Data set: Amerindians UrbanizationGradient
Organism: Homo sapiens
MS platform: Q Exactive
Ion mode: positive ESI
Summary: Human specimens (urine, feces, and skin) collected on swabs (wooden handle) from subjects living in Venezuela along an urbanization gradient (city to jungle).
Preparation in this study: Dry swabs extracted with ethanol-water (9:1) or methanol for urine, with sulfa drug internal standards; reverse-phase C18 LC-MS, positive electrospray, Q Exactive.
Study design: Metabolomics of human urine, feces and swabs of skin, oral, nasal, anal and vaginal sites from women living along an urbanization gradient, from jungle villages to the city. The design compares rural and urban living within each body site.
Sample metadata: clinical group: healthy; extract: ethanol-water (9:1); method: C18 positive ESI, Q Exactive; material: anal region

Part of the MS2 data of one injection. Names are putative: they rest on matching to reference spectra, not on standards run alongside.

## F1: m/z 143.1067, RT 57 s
faint (up to 8%)	67.055 [C5H7+] 84.960
moderate (8 to 33%)	55.055 [C4H7+] 57.070 [C4H9+] 69.034 [C4H5O+] 73.065 [C4H9O+] 83.049 [C5H7O+] 83.086 [C6H11+] 97.101 [C7H13+] 143.107 [precursor]
intense (over 33%)	71.049 [C4H7O+] 85.065 [C5H9O+] 107.086 [C8H11+] 125.096
-> Ion formula C8H15O2+; adduct and structure open.

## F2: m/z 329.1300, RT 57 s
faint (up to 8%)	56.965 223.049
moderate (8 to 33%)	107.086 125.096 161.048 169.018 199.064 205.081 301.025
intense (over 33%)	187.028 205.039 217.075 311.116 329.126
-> No confident match or formula.

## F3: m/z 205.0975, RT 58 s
faint (up to 8%)	86.097 118.065 [C8H8N+] 132.081 [C9H10N+] 170.060 [C11H8NO+]
moderate (8 to 33%)	144.081 [C10H10N+] 159.092 [C10H11N2+]
intense (over 33%)	146.060 [C9H8NO+] 188.071 [C11H10NO2+]
-> Putatively Tryptophan (C11H12N2O2, [M+H]+): NC(Cc1c[nH]c2ccccc12)C(=O)O The isomer O=C(O)CNCc1c[nH]c2ccccc12 fits about as well.

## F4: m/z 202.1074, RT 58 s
moderate (8 to 33%)	71.050 [C4H7O+] 81.070 [C6H9+] 95.086 [C7H11+] 97.065 [C6H9O+] 99.044 [C5H7O2+] 113.060 [C6H9O2+] 118.046 121.065 [C8H9O+] 139.075 [C8H11O2+] 149.060 [C9H9O2+] 202.108 [precursor]
intense (over 33%)	125.060 [C7H9O2+] 167.070 [C9H11O3+] 185.081 [C9H13O4+]
-> Ion formula C9H16NO4+; adduct and structure open.

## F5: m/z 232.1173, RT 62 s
faint (up to 8%)	55.055 [C4H7+] 187.028
moderate (8 to 33%)	73.084 86.097 [C5H12N+] 95.049 [C6H7O+] 111.081 [C7H11O+] 113.060 [C6H9O2+] 139.076 [C8H11O2+] 151.076 [C9H11O2+] 197.081 [C10H13O4+] 205.039 215.092 [C10H15O5+]
intense (over 33%)	72.081 [C4H10N+] 97.065 [C6H9O+]
-> Ion formula C10H18NO5+; adduct and structure open.

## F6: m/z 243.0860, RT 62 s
moderate (8 to 33%)	123.044 [C7H7O2+] 137.060 [C8H9O2+] 165.055 [C9H9O3+] 180.042 [C9H8O4+•] 193.050 [C10H9O4+] 195.065 [C10H11O4+] 207.066 [C11H11O4+] 215.059 225.076 [C11H13O5+] 233.070 243.085 [precursor]
intense (over 33%)	140.047 [C7H8O3+•] 155.070 [C8H11O3+] 181.050 [C9H9O4+]
-> Likely formula C11H14O6 ([M+H]+, ion C11H15O6+). Class: Organooxygen compounds.
Candidates for C11H14O6 [M+H]+, with the chance of each: 2,3-dihydroxy-1-(4-hydroxy-3,5-dimethoxyphenyl)propan-1-one, COc1cc(C(=O)C(O)CO)cc(OC)c1O, p=0.48 | methyl 2-hydroxy-2-(4-hydroxy-3,5-dimethoxyphenyl)acetate, COC(=O)C(O)c1cc(OC)c(O)c(OC)c1, p=0.04 | not listed, p=0.48

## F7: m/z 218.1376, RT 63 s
faint (up to 8%)	153.091 [C9H13O2+]
moderate (8 to 33%)	88.039 95.049 [C6H7O+] 98.097 99.044 [C5H7O2+] 111.081 [C7H11O+] 123.080 125.060 [C7H9O2+] 144.102 165.091 [C10H13O2+] 172.953 194.944
intense (over 33%)	172.133 [C9H18NO2+] 183.102 [C10H15O3+]
-> Ion formula C10H20NO4+; adduct and structure open.

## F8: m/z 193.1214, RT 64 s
moderate (8 to 33%)	87.044 [C4H7O2+] 93.070 [C7H9+] 95.049 [C6H7O+] 98.060 104.053 133.065 [C9H9O+] 135.044 [C8H7O2+] 135.080 144.065 167.066 175.111 [C12H15O+] 193.120
intense (over 33%)	105.070 [C8H9+] 133.101
-> Ion formula C12H17O2+; adduct and structure open.

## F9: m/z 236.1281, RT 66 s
faint (up to 8%)	81.070 [C6H9+] 133.084 201.113 213.923
moderate (8 to 33%)	105.070 [C8H9+] 155.107 [C9H15O2+] 167.071 [C9H11O3+] 190.123 [C12H16NO+] 218.118 [C13H16NO2+]
intense (over 33%)	120.081 [C8H10N+] 132.081 [C9H10N+] 166.086 [C9H12NO2+] 178.086 [C10H12NO2+] 236.128 [precursor]
-> Ion formula C13H18NO3+; adduct and structure open.

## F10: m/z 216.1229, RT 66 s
moderate (8 to 33%)	81.070 [C6H9+] 93.070 [C7H9+] 95.049 [C6H7O+] 95.086 [C7H11+] 101.060 [C5H9O2+] 109.065 [C7H9O+] 121.065 [C8H9O+] 135.081 139.075 [C8H11O2+] 153.091 [C9H13O2+] 163.076 [C10H11O2+] 199.097 [C10H15O4+]
intense (over 33%)	99.044 [C5H7O2+] 181.086 [C10H13O3+]
-> Ion formula C10H18NO4+; adduct and structure open.

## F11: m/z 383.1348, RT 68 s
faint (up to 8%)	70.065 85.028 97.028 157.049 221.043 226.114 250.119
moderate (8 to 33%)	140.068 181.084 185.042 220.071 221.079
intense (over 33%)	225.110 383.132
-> Unassigned.

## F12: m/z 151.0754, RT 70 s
moderate (8 to 33%)	56.965 81.070 [C6H9+] 93.070 [C7H9+]
intense (over 33%)	95.086 [C7H11+] 105.070 [C8H9+] 109.065 [C7H9O+] 116.012 117.039 122.019 123.081 125.018 128.019 133.065 [C9H9O+] 151.076 [precursor]
-> Ion formula C9H11O2+; adduct and structure open.

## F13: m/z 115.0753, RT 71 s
faint (up to 8%)	55.055 79.054 97.065 [C6H9O+] 115.075 [precursor]
moderate (8 to 33%)	56.965 73.065 [C4H9O+]
intense (over 33%)	69.070 [C5H9+]
-> Likely formula C6H10O2 ([M+H]+, ion C6H11O2+).
Candidates for C6H10O2 [M+H]+, with the chance of each: Caprolactone, O=C1CCCCCO1, p=0.27 | 5-Hexanolide, CC1CCCC(=O)O1, p=0.05 | Gamma-Caprolactone, CCC1CCC(=O)O1, p=0.04 | not listed, p=0.64

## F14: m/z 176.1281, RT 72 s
faint (up to 8%)	81.070 [C6H9+] 95.086 [C7H11+] 128.951 142.094 146.961 159.102
moderate (8 to 33%)	123.080 125.003
intense (over 33%)	97.065 [C6H9O+] 141.091 [C8H13O2+]
-> Likely formula C8H14O3 ([M+NH4]+, ion C8H18NO3+).
Candidates for C8H14O3 [M+NH4]+, with the chance of each: 5-ethyl-5-[(1R)-1-hydroxyethyl]oxolan-2-one, CCC1(C(C)O)CCC(=O)O1, p=0.05 | 4-ethyl-5-oxohexanoic acid, CCC(CCC(=O)O)C(C)=O, p=0.05 | 6-(1-hydroxyethyl)-5-methyloxan-2-one, CC(O)C1OC(=O)CCC1C, p=0.04 | not listed, p=0.86

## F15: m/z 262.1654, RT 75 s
moderate (8 to 33%)	167.107 [C10H15O2+]
intense (over 33%)	70.065 86.097 95.049 [C6H7O+] 109.065 [C7H9O+] 127.075 [C7H11O2+] 132.102 149.096 [C10H13O+] 151.075 [C9H11O2+] 153.091 [C9H13O2+] 209.117 [C12H17O3+] 215.059 227.092 227.128 [C12H19O4+]
-> Ion formula C12H24NO5+; adduct and structure open.

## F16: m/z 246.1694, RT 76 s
intense (over 33%)	81.070 [C6H9+] 95.049 [C6H7O+] 99.044 [C5H7O2+] 109.065 [C7H9O+] 121.065 [C8H9O+] 125.060 [C7H9O2+] 127.087 137.060 151.076 [C9H11O2+] 165.091 [C10H13O2+] 183.102 [C10H15O3+] 187.097 [C9H15O4+] 193.085 211.097
-> Ion formula C12H24NO4+; adduct and structure open.

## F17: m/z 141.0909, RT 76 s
faint (up to 8%)	67.055 [C5H7+] 94.065 99.080 [C6H11O+] 112.076 113.964 122.060
moderate (8 to 33%)	55.018 [C3H3O+] 81.070 [C6H9+] 85.029 [C4H5O2+] 113.096 [C7H13O+] 123.080 141.091 [precursor]
intense (over 33%)	95.086 [C7H11+] 97.065 [C6H9O+]
-> Ion formula C8H13O2+; adduct and structure open.

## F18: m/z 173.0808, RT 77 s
moderate (8 to 33%)	93.070 [C7H9+] 95.086 [C7H11+] 97.065 [C6H9O+] 99.044 [C5H7O2+] 111.044 [C6H7O2+] 122.019 155.070 [C8H11O3+] 155.107 173.081 [precursor]
intense (over 33%)	81.070 [C6H9+] 109.065 [C7H9O+] 127.075 [C7H11O2+] 137.060 [C8H9O2+] 150.014
-> Ion formula C8H13O4+; adduct and structure open.

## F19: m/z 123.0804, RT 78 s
faint (up to 8%)	79.054 [C6H7+] 93.070 [C7H9+] 95.049 [C6H7O+] 105.070 [C8H9+] 107.086
moderate (8 to 33%)	56.965 67.055 [C5H7+] 70.013 81.070 [C6H9+] 95.086 [C7H11+] 123.080
intense (over 33%)	79.018 [C5H3O+] 88.023
-> Likely formula C8H10O ([M+H]+, ion C8H11O+).

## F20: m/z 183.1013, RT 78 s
moderate (8 to 33%)	93.070 [C7H9+] 133.028 147.081 [C10H11O+]
intense (over 33%)	95.086 [C7H11+] 97.065 [C6H9O+] 99.044 [C5H7O2+] 113.964 123.080 125.060 [C7H9O2+] 131.974 137.096 [C9H13O+] 155.107 [C9H15O2+] 165.091 [C10H13O2+] 183.101 [precursor]
-> Ion formula C10H15O3+; adduct and structure open.
